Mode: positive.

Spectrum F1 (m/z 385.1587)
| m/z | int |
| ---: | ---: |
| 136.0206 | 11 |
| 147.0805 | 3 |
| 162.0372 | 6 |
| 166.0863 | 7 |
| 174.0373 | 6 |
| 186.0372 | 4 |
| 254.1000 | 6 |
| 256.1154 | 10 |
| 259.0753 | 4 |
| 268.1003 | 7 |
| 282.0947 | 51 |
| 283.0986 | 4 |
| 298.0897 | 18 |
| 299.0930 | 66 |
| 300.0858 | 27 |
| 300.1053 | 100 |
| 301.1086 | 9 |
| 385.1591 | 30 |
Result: Unknown. Retention time: 2.9 min.

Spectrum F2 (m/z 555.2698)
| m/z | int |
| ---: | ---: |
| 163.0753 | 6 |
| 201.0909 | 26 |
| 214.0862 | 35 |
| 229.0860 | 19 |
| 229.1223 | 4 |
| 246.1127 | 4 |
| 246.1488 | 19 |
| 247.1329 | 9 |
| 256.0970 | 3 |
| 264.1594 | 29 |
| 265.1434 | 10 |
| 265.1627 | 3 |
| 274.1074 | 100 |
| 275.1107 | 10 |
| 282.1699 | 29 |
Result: Not annotated. Retention time: 3.6 min.

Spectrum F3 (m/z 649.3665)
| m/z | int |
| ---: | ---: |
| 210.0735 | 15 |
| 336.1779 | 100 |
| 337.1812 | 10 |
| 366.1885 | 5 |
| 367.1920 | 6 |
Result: Unknown. Retention time: 3.8 min.

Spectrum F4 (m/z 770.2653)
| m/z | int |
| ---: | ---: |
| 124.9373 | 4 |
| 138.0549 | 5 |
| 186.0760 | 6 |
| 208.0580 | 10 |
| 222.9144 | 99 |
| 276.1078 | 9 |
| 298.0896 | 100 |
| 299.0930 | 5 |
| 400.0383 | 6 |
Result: No confident match or formula. Retention time: 7.2 min.

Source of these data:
Organism: Streptomyces sp.
MS platform: Q Exactive
Extract: methanol
Material: culture extract
Time: 14 days
Medium: ISP-2 agar
Method: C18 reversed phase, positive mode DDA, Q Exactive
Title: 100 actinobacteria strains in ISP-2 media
